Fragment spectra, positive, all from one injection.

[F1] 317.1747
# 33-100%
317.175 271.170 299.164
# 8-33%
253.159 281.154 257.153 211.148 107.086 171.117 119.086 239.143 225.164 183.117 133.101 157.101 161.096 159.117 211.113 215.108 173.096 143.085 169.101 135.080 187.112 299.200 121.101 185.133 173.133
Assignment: Level 3: related to the [M+H]+ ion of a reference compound, C=C1CCC2C(C)(CO)C(O)CCC2(C)C1C=CC1=CCOC1=O, with -CH4 (-16.0313 Da). That gives C19H24O4 ([M+H]+). Treat the relationship as a lead only. RT = 8.2 min.
Peak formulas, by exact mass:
  317.175 = C19H25O4+ (precursor)
  299.164 = C19H23O3+ (loss of H2O)
  271.170 = C18H23O2+ (loss of CH2O2)
  253.159 = C18H21O+ (loss of CH2O2 + H2O)
  225.164 = C17H21+ (loss of C2H4O4)
  215.108 = C14H15O2+
  211.148 = C16H19+
  211.113 = C15H15O+
  185.133 = C14H17+
  183.117 = C14H15+
  173.133 = C13H17+
  173.096 = C12H13O+
  171.117 = C13H15+
  169.101 = C13H13+
  161.096 = C11H13O+
  159.117 = C12H15+
  157.101 = C12H13+
  143.085 = C11H11+
  135.080 = C9H11O+
  133.101 = C10H13+
  121.101 = C9H13+
  119.086 = C9H11+
  107.086 = C8H11+

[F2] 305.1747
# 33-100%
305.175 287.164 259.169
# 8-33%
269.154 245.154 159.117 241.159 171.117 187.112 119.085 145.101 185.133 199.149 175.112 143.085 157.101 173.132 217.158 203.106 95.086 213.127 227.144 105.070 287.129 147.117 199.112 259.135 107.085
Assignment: Composition C18H25O4+; not identified further. RT = 8.3 min.
Peak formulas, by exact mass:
  305.175 = C18H25O4+ (precursor)
  287.164 = C18H23O3+ (loss of H2O)
  269.154 = C18H21O2+ (loss of 2 H2O)
  259.169 = C17H23O2+ (loss of CH2O2)
  245.154 = C16H21O2+ (loss of C2H4O2)
  241.159 = C17H21O+ (loss of CH2O2 + H2O)
  227.144 = C16H19O+ (loss of C2H6O3)
  217.158 = C15H21O+ (loss of C3H4O3)
  213.127 = C15H17O+ (loss of C3H8O3)
  199.149 = C15H19+
  199.112 = C14H15O+
  187.112 = C13H15O+
  185.133 = C14H17+
  175.112 = C12H15O+
  173.132 = C13H17+
  171.117 = C13H15+
  159.117 = C12H15+
  157.101 = C12H13+
  147.117 = C11H15+
  145.101 = C11H13+
  143.085 = C11H11+
  119.085 = C9H11+
  107.085 = C8H11+
  105.070 = C8H9+
  95.086 = C7H11+

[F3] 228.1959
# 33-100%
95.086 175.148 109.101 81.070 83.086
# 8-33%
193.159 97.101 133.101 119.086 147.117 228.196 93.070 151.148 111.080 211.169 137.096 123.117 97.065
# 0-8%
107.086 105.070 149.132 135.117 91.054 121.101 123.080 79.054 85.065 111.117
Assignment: Composition C13H26NO2+; not identified further. Class: Fatty Acyls. RT = 8.3 min.
Peak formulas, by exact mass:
  228.196 = C13H26NO2+ (precursor)
  211.169 = C13H23O2+ (loss of NH3)
  193.159 = C13H21O+ (loss of H2O + NH3)
  175.148 = C13H19+ (loss of 2 H2O + NH3)
  151.148 = C11H19+ (loss of C2H7NO2)
  149.132 = C11H17+ (loss of C2H9NO2)
  147.117 = C11H15+ (loss of C2H11NO2)
  135.117 = C10H15+ (loss of C3H11NO2)
  133.101 = C10H13+ (loss of C3H13NO2)
  123.117 = C9H15+
  123.080 = C8H11O+
  121.101 = C9H13+
  119.086 = C9H11+
  111.117 = C8H15+
  111.080 = C7H11O+
  109.101 = C8H13+
  107.086 = C8H11+
  105.070 = C8H9+
  97.101 = C7H13+
  97.065 = C6H9O+
  95.086 = C7H11+
  93.070 = C7H9+
  91.054 = C7H7+
  85.065 = C5H9O+
  83.086 = C6H11+
  81.070 = C6H9+
  79.054 = C6H7+

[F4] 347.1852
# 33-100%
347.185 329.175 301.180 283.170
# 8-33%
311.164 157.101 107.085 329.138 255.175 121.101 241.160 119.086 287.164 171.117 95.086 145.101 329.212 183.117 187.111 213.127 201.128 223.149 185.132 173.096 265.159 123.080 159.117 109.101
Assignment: Composition C20H27O5+; not identified further. RT = 8.3 min.
Peak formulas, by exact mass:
  347.185 = C20H27O5+ (precursor)
  329.175 = C20H25O4+ (loss of H2O)
  311.164 = C20H23O3+ (loss of 2 H2O)
  301.180 = C19H25O3+ (loss of CH2O2)
  287.164 = C18H23O3+ (loss of C2H4O2)
  283.170 = C19H23O2+ (loss of CH2O2 + H2O)
  265.159 = C19H21O+ (loss of CH6O4)
  255.175 = C18H23O+ (loss of C2H4O4)
  241.160 = C17H21O+
  223.149 = C17H19+
  213.127 = C15H17O+
  201.128 = C14H17O+
  187.111 = C13H15O+
  185.132 = C14H17+
  183.117 = C14H15+
  173.096 = C12H13O+
  171.117 = C13H15+
  159.117 = C12H15+
  157.101 = C12H13+
  145.101 = C11H13+
  123.080 = C8H11O+
  121.101 = C9H13+
  119.086 = C9H11+
  109.101 = C8H13+
  107.085 = C8H11+
  95.086 = C7H11+

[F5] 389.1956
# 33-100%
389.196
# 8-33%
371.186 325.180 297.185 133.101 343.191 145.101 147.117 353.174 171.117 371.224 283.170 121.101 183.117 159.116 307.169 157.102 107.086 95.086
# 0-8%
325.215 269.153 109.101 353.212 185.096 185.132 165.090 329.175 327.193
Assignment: Composition C22H29O6+; not identified further. RT = 8.3 min.
Peak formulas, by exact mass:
  389.196 = C22H29O6+ (precursor)
  371.186 = C22H27O5+ (loss of H2O)
  353.174 = C22H25O4+ (loss of 2 H2O)
  343.191 = C21H27O4+ (loss of CH2O2)
  329.175 = C20H25O4+ (loss of C2H4O2)
  325.180 = C21H25O3+ (loss of CH2O2 + H2O)
  307.169 = C21H23O2+ (loss of CH6O4)
  297.185 = C20H25O2+ (loss of C2H4O4)
  283.170 = C19H23O2+
  269.153 = C18H21O2+
  185.132 = C14H17+
  185.096 = C13H13O+
  183.117 = C14H15+
  171.117 = C13H15+
  165.090 = C10H13O2+
  159.116 = C12H15+
  157.102 = C12H13+
  147.117 = C11H15+
  145.101 = C11H13+
  133.101 = C10H13+
  121.101 = C9H13+
  109.101 = C8H13+
  107.086 = C8H11+
  95.086 = C7H11+

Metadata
Source given for the study: environmental samples
Mass spectrometer: Q Exactive
Preparation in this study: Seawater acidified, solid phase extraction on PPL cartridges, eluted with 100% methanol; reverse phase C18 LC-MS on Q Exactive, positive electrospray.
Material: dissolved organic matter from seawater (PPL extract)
Latitude and longitude as deposited: 18.50 N, 108.50 W
Method: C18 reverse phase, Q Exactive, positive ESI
Extract: solid phase extraction (PPL), methanol
Setting: AMZ
Dataset: Lab ETNP 2017 and 2018
Repository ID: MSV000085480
